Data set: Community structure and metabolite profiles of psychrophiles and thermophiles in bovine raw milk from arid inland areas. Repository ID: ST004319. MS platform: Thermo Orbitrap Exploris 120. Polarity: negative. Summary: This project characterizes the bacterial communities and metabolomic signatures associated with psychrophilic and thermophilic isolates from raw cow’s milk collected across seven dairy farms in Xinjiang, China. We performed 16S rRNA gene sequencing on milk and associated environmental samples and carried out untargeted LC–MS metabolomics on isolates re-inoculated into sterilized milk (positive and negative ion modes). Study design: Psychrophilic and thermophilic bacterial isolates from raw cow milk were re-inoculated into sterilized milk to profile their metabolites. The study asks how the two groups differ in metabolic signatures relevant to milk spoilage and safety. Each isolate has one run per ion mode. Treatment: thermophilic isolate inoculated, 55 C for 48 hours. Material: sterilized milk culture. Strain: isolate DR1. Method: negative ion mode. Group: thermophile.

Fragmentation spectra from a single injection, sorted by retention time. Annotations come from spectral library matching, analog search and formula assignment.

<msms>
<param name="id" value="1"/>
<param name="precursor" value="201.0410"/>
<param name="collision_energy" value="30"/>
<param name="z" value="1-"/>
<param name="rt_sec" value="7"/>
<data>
  <pt Mz="72.0579" relInt="184"/>
  <pt Mz="108.9856" relInt="187"/>
  <pt Mz="111.0094" relInt="675" assignment="C5H3O3-"/>
  <pt Mz="201.0422" relInt="1000" assignment="C8H9O6- precursor"/>
</data>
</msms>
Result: The ion is C8H9O6-. Estimated probability 0.97.
Chance of each structure for C8H10O6 [M-H]-: Ethyl aconitate, CCOC(=O)C=C(CC(=O)O)C(=O)O 8%; 2-[2-(2-ethoxy-2-oxoethyl)-3-oxooxiran-2-yl]acetic acid, CCOC(=O)CC1(CC(=O)O)OC1=O 4%; COC1C(=O)OC2C(OC)C(=O)OC12 4%; something else 84%

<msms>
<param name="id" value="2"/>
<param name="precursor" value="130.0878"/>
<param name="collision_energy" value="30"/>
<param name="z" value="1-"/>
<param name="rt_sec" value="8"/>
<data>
  <pt Mz="57.0347" relInt="29" assignment="C3H5O-"/>
  <pt Mz="58.0302" relInt="19" assignment="C2H4NO-"/>
  <pt Mz="59.0141" relInt="79" assignment="C2H3O2-"/>
  <pt Mz="61.9882" relInt="17"/>
  <pt Mz="68.0145" relInt="36" assignment="C3H2NO-"/>
  <pt Mz="68.9984" relInt="23" assignment="C3HO2-"/>
  <pt Mz="71.0143" relInt="17" assignment="C3H3O2-"/>
  <pt Mz="73.0298" relInt="34" assignment="C3H5O2-"/>
  <pt Mz="85.0299" relInt="29" assignment="C4H5O2-"/>
  <pt Mz="85.0662" relInt="25" assignment="C5H9O-"/>
  <pt Mz="86.0615" relInt="26" assignment="C4H8NO-"/>
  <pt Mz="86.0693" relInt="14"/>
  <pt Mz="87.0458" relInt="20" assignment="C4H7O2-"/>
  <pt Mz="88.0409" relInt="66" assignment="C3H6NO2-"/>
  <pt Mz="102.9891" relInt="17"/>
  <pt Mz="113.0245" relInt="22"/>
  <pt Mz="127.0376" relInt="15"/>
  <pt Mz="130.0879" relInt="1000" assignment="C6H12NO2- precursor"/>
</data>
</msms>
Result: The ion is C6H12NO2-. Estimated probability 1.00.

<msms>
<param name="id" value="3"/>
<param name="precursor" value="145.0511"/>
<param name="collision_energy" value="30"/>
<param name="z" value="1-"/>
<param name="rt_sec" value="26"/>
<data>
  <pt Mz="43.0190" relInt="71" assignment="C2H3O-"/>
  <pt Mz="57.0347" relInt="478" assignment="C3H5O-"/>
  <pt Mz="59.0140" relInt="131" assignment="C2H3O2-"/>
  <pt Mz="62.9882" relInt="49"/>
  <pt Mz="65.0283" relInt="53"/>
  <pt Mz="71.0141" relInt="81" assignment="C3H3O2-"/>
  <pt Mz="71.0505" relInt="99" assignment="C4H7O-"/>
  <pt Mz="73.0300" relInt="86" assignment="C3H5O2-"/>
  <pt Mz="83.0508" relInt="177" assignment="C5H7O-"/>
  <pt Mz="85.0299" relInt="75" assignment="C4H5O2-"/>
  <pt Mz="99.9267" relInt="110"/>
  <pt Mz="100.9265" relInt="344"/>
  <pt Mz="100.9344" relInt="208"/>
  <pt Mz="101.0252" relInt="104" assignment="C4H5O3-"/>
  <pt Mz="101.0614" relInt="568" assignment="C5H9O2-"/>
  <pt Mz="103.0371" relInt="53"/>
  <pt Mz="127.0408" relInt="314" assignment="C6H7O3-"/>
  <pt Mz="145.0511" relInt="1000" assignment="C6H9O4- precursor"/>
</data>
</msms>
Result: The ion is C6H9O4-. Estimated probability 1.00.

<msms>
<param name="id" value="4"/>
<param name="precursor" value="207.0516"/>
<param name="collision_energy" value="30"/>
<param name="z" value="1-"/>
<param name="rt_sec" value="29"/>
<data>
  <pt Mz="59.0142" relInt="598" assignment="C2H3O2-"/>
  <pt Mz="73.0299" relInt="986" assignment="C3H5O2-"/>
  <pt Mz="76.0136" relInt="411"/>
  <pt Mz="161.0461" relInt="1000" assignment="C6H9O5-"/>
  <pt Mz="171.0810" relInt="404"/>
</data>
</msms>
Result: The ion is C7H11O7-. Estimated probability 0.99.

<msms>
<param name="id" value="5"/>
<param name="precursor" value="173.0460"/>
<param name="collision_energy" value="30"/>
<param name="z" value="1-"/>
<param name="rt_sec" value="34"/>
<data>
  <pt Mz="57.0347" relInt="47" assignment="C3H5O-"/>
  <pt Mz="59.0141" relInt="154" assignment="C2H3O2-"/>
  <pt Mz="67.0556" relInt="86" assignment="C5H7-"/>
  <pt Mz="83.0505" relInt="54" assignment="C5H7O-"/>
  <pt Mz="85.0297" relInt="497" assignment="C4H5O2-"/>
  <pt Mz="85.0661" relInt="200" assignment="C5H9O-"/>
  <pt Mz="101.0247" relInt="225" assignment="C4H5O3-"/>
  <pt Mz="111.0456" relInt="882" assignment="C6H7O2-"/>
  <pt Mz="115.8469" relInt="23"/>
  <pt Mz="129.0199" relInt="395" assignment="C5H5O4-"/>
  <pt Mz="129.0561" relInt="1000" assignment="C6H9O3-"/>
  <pt Mz="145.0512" relInt="171" assignment="C6H9O4-"/>
  <pt Mz="151.1390" relInt="21"/>
  <pt Mz="154.9479" relInt="909"/>
  <pt Mz="155.9485" relInt="37"/>
  <pt Mz="160.8265" relInt="23"/>
  <pt Mz="173.0461" relInt="930" assignment="C7H9O5- precursor"/>
</data>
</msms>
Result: Likely formula C7H10O5 ([M-H]-, ion C7H9O5-). Estimated probability 0.99.
Chance of each structure for C7H10O5 [M-H]-: 2-Oxoheptanedioic acid, O=C(O)CCCCC(=O)C(=O)O 30%; C=C(C(=O)O)C(O)CCC(=O)O (in silico) 5%; 2-(2-oxoethyl)pentanedioic acid, O=CCC(CCC(=O)O)C(=O)O 4%; O=C(O)CCC1OC(=O)CC1O (in silico) 3%; something else 58%

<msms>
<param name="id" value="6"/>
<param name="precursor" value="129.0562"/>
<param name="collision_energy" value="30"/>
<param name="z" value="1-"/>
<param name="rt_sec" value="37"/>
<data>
  <pt Mz="59.0141" relInt="22"/>
  <pt Mz="85.0298" relInt="1000" assignment="C4H5O2-"/>
</data>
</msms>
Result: The ion is C6H9O3-. Estimated probability 1.00.

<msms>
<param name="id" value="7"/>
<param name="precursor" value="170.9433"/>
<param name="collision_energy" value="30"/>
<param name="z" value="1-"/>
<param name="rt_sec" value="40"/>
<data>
  <pt Mz="47.0644" relInt="34"/>
  <pt Mz="80.0571" relInt="36"/>
  <pt Mz="80.9656" relInt="91" assignment="HO3S-"/>
  <pt Mz="88.9706" relInt="1000" assignment="C2HO2S-"/>
  <pt Mz="90.9864" relInt="139" assignment="C2H3O2S-"/>
  <pt Mz="126.9505" relInt="51"/>
  <pt Mz="170.9427" relInt="141" assignment="C2H3O5S2- precursor"/>
</data>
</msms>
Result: Likely formula C2H4O5S2 ([M-H]-, ion C2H3O5S2-). Estimated probability 0.99.
Chance of each structure for C2H4O5S2 [M-H]-: 2-sulfosulfanylacetic acid, O=C(O)CSS(=O)(=O)O 14%; O=C(S)C(O)S(=O)(=O)O (in silico) 13%; 2-sulfanyl-2-sulfoacetic acid, O=C(O)C(S)S(=O)(=O)O 7%; something else 66%

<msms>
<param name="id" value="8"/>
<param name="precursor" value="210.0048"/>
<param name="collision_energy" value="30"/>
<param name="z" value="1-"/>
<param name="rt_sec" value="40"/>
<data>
  <pt Mz="95.0142" relInt="106" assignment="C5H3O2-"/>
  <pt Mz="112.0044" relInt="1000" assignment="C4H2NO3-"/>
  <pt Mz="166.0150" relInt="70" assignment="C7H4NO4-"/>
  <pt Mz="177.9037" relInt="78"/>
</data>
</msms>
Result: Likely formula C8H5NO6 ([M-H]-, ion C8H4NO6-). Estimated probability 0.99.
Chance of each structure for C8H5NO6 [M-H]-: O=C1C=CC(=O)ON2OC=CC(O1)C2=O 6%; 1,7,12-trioxa-5-azaspiro[5.6]dodeca-2,9-diene-4,8,11-trione, O=C1C=COC2(N1)OC(=O)C=CC(=O)O2 4%; 2,7-dioxa-1-azabicyclo[6.2.1]undec-4-ene-3,6,9,11-tetrone, O=C1C=CC(=O)ON2CC(=O)C(O1)C2=O 4%; something else 86%

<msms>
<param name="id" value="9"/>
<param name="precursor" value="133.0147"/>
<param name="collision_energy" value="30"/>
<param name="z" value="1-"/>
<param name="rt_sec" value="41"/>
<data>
  <pt Mz="43.0191" relInt="47" assignment="C2H3O-"/>
  <pt Mz="71.0141" relInt="306" assignment="C3H3O2-"/>
  <pt Mz="72.0176" relInt="20"/>
  <pt Mz="72.9934" relInt="94" assignment="C2HO3-"/>
  <pt Mz="89.0248" relInt="64" assignment="C3H5O3-"/>
  <pt Mz="115.0042" relInt="1000" assignment="C4H3O4-"/>
  <pt Mz="116.0075" relInt="82"/>
  <pt Mz="133.0148" relInt="562" assignment="C4H5O5- precursor"/>
</data>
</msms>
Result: Level 2: Malic acid | C4H6O5 | [M-H]- | C(=O)(O)C(O)CC(=O)O. Belongs to Organic acids and derivatives / Hydroxy acids and derivatives.

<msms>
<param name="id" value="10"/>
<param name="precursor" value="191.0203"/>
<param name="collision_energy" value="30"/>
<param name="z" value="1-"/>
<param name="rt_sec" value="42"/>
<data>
  <pt Mz="57.0348" relInt="121" assignment="C3H5O-"/>
  <pt Mz="85.0299" relInt="489" assignment="C4H5O2-"/>
  <pt Mz="87.0090" relInt="470" assignment="C3H3O3-"/>
  <pt Mz="101.0250" relInt="214" assignment="C4H5O3-"/>
  <pt Mz="111.0092" relInt="1000" assignment="C5H3O3-"/>
  <pt Mz="129.0197" relInt="687" assignment="C5H5O4-"/>
  <pt Mz="129.0560" relInt="183"/>
  <pt Mz="173.0465" relInt="593"/>
  <pt Mz="191.0202" relInt="115" assignment="C6H7O7- precursor"/>
</data>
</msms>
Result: The ion is C6H7O7-. Estimated probability 1.00.

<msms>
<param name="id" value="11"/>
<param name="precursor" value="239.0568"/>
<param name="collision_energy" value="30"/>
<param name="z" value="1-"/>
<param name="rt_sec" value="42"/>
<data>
  <pt Mz="54.9230" relInt="60"/>
  <pt Mz="57.0305" relInt="56"/>
  <pt Mz="59.0139" relInt="83"/>
  <pt Mz="78.1140" relInt="77"/>
  <pt Mz="107.0505" relInt="335" assignment="C7H7O- (piece *Cc1ccc(O)cc1)"/>
  <pt Mz="133.0667" relInt="134" assignment="C9H9O-"/>
  <pt Mz="149.0614" relInt="364" assignment="C9H9O2-"/>
  <pt Mz="175.7860" relInt="69"/>
  <pt Mz="177.0559" relInt="472" assignment="C10H9O3-"/>
  <pt Mz="179.0357" relInt="1000" assignment="C9H7O4- (piece *C(O)(Cc1ccc(O)cc1)C(=O)O)"/>
  <pt Mz="195.0670" relInt="151" assignment="C10H11O4-"/>
  <pt Mz="239.0570" relInt="542" assignment="C11H11O6- precursor"/>
</data>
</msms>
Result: [M-H]-, C11H12O6, C(C(=O)O)C(O)(Cc1ccc(O)cc1)C(=O)O, Eucomic acid [level 2]. Class: Phenylpropanoids and polyketides / Phenylpropanoic acids.

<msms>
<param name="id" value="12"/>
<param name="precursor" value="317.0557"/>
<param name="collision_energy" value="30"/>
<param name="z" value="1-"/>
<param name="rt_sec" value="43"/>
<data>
  <pt Mz="80.9653" relInt="27" assignment="HO3S-"/>
  <pt Mz="116.9289" relInt="16"/>
  <pt Mz="164.9868" relInt="22" assignment="C4H5O5S-"/>
  <pt Mz="198.9546" relInt="13"/>
  <pt Mz="200.9500" relInt="14"/>
  <pt Mz="225.0081" relInt="121" assignment="C6H9O7S-"/>
  <pt Mz="236.8711" relInt="15"/>
  <pt Mz="317.0559" relInt="1000" assignment="C9H17O10S- precursor"/>
</data>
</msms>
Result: Best ion formula, uncertain: C9H17O10S-. Estimated probability 0.70.
Chance of each structure for C9H18O10S [M-H]-: O=S(=O)(O)CC1OC(OCC(O)CO)C(O)C(O)C1O 46%; O=S(=O)(O)CC1OC(OC(CO)CO)C(O)C(O)C1O 8%; something else 46%

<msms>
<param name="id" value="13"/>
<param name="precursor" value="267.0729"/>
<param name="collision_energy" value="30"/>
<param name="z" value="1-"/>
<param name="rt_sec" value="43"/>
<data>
  <pt Mz="59.0141" relInt="231" assignment="C2H3O2-"/>
  <pt Mz="71.0142" relInt="198" assignment="C3H3O2-"/>
  <pt Mz="75.0091" relInt="150"/>
  <pt Mz="85.0297" relInt="217" assignment="C4H5O2-"/>
  <pt Mz="87.0091" relInt="214" assignment="C3H3O3-"/>
  <pt Mz="89.0247" relInt="185" assignment="C3H5O3-"/>
  <pt Mz="95.0144" relInt="43" assignment="C5H3O2-"/>
  <pt Mz="99.0091" relInt="41"/>
  <pt Mz="101.0247" relInt="65" assignment="C4H5O3-"/>
  <pt Mz="103.0041" relInt="47"/>
  <pt Mz="105.0200" relInt="137" assignment="C3H5O4-"/>
  <pt Mz="113.0248" relInt="592" assignment="C5H5O3-"/>
  <pt Mz="117.0200" relInt="43"/>
  <pt Mz="119.0349" relInt="40"/>
  <pt Mz="129.0200" relInt="43"/>
  <pt Mz="131.0351" relInt="32"/>
  <pt Mz="149.0450" relInt="24"/>
  <pt Mz="175.0245" relInt="30"/>
  <pt Mz="207.0521" relInt="27"/>
  <pt Mz="237.0607" relInt="33"/>
  <pt Mz="249.0621" relInt="73"/>
  <pt Mz="267.0731" relInt="1000" assignment="C9H15O9- precursor"/>
</data>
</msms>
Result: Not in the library, but it fragments like Difructose anhydride III (OCC1OC2(COC3(CO)OC(CO)C(O)C3O2)C(O)C1O) offset by -56.0262 = -C3H4O. So [M-H]- of C9H16O9. The link is tentative.

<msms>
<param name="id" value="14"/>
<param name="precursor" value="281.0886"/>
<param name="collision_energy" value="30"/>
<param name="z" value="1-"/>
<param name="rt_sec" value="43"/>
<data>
  <pt Mz="57.0348" relInt="25"/>
  <pt Mz="59.0139" relInt="132" assignment="C2H3O2-"/>
  <pt Mz="71.0141" relInt="336" assignment="C3H3O2-"/>
  <pt Mz="85.0298" relInt="265" assignment="C4H5O2-"/>
  <pt Mz="87.0089" relInt="127" assignment="C3H3O3-"/>
  <pt Mz="95.0147" relInt="54" assignment="C5H3O2-"/>
  <pt Mz="103.0043" relInt="68" assignment="C3H3O4-"/>
  <pt Mz="103.0407" relInt="33"/>
  <pt Mz="111.0095" relInt="42" assignment="C5H3O3-"/>
  <pt Mz="112.0172" relInt="27"/>
  <pt Mz="113.0248" relInt="1000" assignment="C5H5O3-"/>
  <pt Mz="129.0202" relInt="78" assignment="C5H5O4-"/>
  <pt Mz="131.0367" relInt="43"/>
  <pt Mz="139.0049" relInt="29"/>
  <pt Mz="157.0148" relInt="40"/>
  <pt Mz="205.0725" relInt="112" assignment="C8H13O6-"/>
  <pt Mz="234.9215" relInt="275"/>
  <pt Mz="236.9312" relInt="24"/>
  <pt Mz="249.0634" relInt="35"/>
  <pt Mz="281.0888" relInt="421" assignment="C10H17O9- precursor"/>
</data>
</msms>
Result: Likely formula C10H18O9 ([M-H]-, ion C10H17O9-). Estimated probability 0.98.

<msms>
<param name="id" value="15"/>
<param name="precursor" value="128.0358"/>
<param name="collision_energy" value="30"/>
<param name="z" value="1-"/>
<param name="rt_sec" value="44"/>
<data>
  <pt Mz="84.0459" relInt="6" assignment="C4H6NO-"/>
  <pt Mz="85.0297" relInt="8" assignment="C4H5O2-"/>
  <pt Mz="128.0358" relInt="1000" assignment="C5H6NO3- precursor"/>
</data>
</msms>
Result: Likely formula C5H7NO3 ([M-H]-, ion C5H6NO3-). Estimated probability 0.97.
Chance of each structure for C5H7NO3 [M-H]-: dimethadione, CC1(C)OC(=O)N=C1O 21%; 4-amino-3-methyl-4-oxobut-2-enoic acid, CC(=CC(=O)O)C(N)=O 4%; something else 75%

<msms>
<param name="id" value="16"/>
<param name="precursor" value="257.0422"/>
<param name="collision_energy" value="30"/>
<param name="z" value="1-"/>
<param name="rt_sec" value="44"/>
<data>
  <pt Mz="61.9888" relInt="28"/>
  <pt Mz="72.9933" relInt="69" assignment="C2HO3-"/>
  <pt Mz="87.0095" relInt="25"/>
  <pt Mz="98.0251" relInt="159" assignment="C4H4NO2-"/>
  <pt Mz="99.0093" relInt="24"/>
  <pt Mz="101.0250" relInt="32"/>
  <pt Mz="108.0462" relInt="33"/>
  <pt Mz="110.0251" relInt="20"/>
  <pt Mz="111.0204" relInt="1000" assignment="C4H3N2O2-"/>
  <pt Mz="124.0410" relInt="21"/>
  <pt Mz="145.0145" relInt="23"/>
  <pt Mz="152.0359" relInt="50" assignment="C7H6NO3-"/>
  <pt Mz="156.0790" relInt="33"/>
  <pt Mz="184.8593" relInt="56"/>
  <pt Mz="214.0363" relInt="48" assignment="C8H8NO6-"/>
  <pt Mz="238.8719" relInt="27"/>
  <pt Mz="257.0425" relInt="68" assignment="C9H9N2O7- precursor"/>
</data>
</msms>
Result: Likely formula C9H10N2O7 ([M-H]-, ion C9H9N2O7-). Likely class: Diazines. Estimated probability 0.97.
Chance of each structure for C9H10N2O7 [M-H]-: O=C(O)C1OC(n2ccc(=O)[nH]c2=O)C(O)C1O 50%; something else 50%

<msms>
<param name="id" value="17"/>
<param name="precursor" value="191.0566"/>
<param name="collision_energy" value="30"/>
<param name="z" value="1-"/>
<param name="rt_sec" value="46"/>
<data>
  <pt Mz="85.0299" relInt="220" assignment="C4H5O2-"/>
  <pt Mz="89.0249" relInt="70" assignment="C3H5O3-"/>
  <pt Mz="101.0247" relInt="260" assignment="C4H5O3-"/>
  <pt Mz="103.0399" relInt="55" assignment="C4H7O3-"/>
  <pt Mz="111.0096" relInt="125" assignment="C5H3O3-"/>
  <pt Mz="129.0198" relInt="495" assignment="C5H5O4-"/>
  <pt Mz="129.0562" relInt="209" assignment="C6H9O3-"/>
  <pt Mz="145.0516" relInt="65" assignment="C6H9O4-"/>
  <pt Mz="147.0309" relInt="74" assignment="C5H7O5-"/>
  <pt Mz="173.0465" relInt="573" assignment="C7H9O5-"/>
  <pt Mz="184.9728" relInt="45"/>
  <pt Mz="191.0568" relInt="1000" assignment="C7H11O6- precursor"/>
</data>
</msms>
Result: The ion is C7H11O6-. Estimated probability 1.00.

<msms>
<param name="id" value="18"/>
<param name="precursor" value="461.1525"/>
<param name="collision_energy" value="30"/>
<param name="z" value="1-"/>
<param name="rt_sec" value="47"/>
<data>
  <pt Mz="59.0142" relInt="406" assignment="C2H3O2-"/>
  <pt Mz="71.0143" relInt="174" assignment="C3H3O2-"/>
  <pt Mz="89.0250" relInt="839" assignment="C3H5O3-"/>
  <pt Mz="101.0247" relInt="682" assignment="C4H5O3-"/>
  <pt Mz="113.0254" relInt="154" assignment="C5H5O3-"/>
  <pt Mz="119.0359" relInt="389" assignment="C4H7O4-"/>
  <pt Mz="143.0372" relInt="132"/>
  <pt Mz="161.0462" relInt="169" assignment="C6H9O5-"/>
  <pt Mz="179.0571" relInt="344" assignment="C6H11O6-"/>
  <pt Mz="235.0836" relInt="248" assignment="C9H15O7-"/>
  <pt Mz="240.0113" relInt="130"/>
  <pt Mz="339.9854" relInt="140"/>
  <pt Mz="415.1480" relInt="1000" assignment="C15H27O13-"/>
</data>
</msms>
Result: The ion is C16H29O15-. Likely class: Glycerolipids. Estimated probability 0.99.

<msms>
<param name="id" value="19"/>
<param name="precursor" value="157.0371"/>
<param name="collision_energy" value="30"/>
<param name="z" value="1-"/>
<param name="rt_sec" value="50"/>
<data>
  <pt Mz="41.9987" relInt="1000" assignment="CNO-"/>
  <pt Mz="81.0907" relInt="85"/>
  <pt Mz="92.0988" relInt="70"/>
  <pt Mz="97.0044" relInt="563" assignment="C3HN2O2-"/>
  <pt Mz="114.0313" relInt="547" assignment="C3H4N3O2-"/>
  <pt Mz="157.0362" relInt="139" assignment="C4H5N4O3- precursor"/>
</data>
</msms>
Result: The ion is C4H5N4O3-. Likely class: Azoles. Estimated probability 1.00.

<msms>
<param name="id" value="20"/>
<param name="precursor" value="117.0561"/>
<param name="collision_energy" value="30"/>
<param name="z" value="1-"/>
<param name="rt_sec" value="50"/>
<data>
  <pt Mz="42.0536" relInt="25"/>
  <pt Mz="44.9983" relInt="25" assignment="CHO2-"/>
  <pt Mz="59.0140" relInt="207" assignment="C2H3O2-"/>
  <pt Mz="71.0140" relInt="25" assignment="C3H3O2-"/>
  <pt Mz="71.0505" relInt="478" assignment="C4H7O-"/>
  <pt Mz="73.0298" relInt="79" assignment="C3H5O2-"/>
  <pt Mz="117.0562" relInt="1000" assignment="C5H9O3- precursor"/>
</data>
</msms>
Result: The ion is C5H9O3-. Likely class: Fatty Acyls. Estimated probability 1.00.
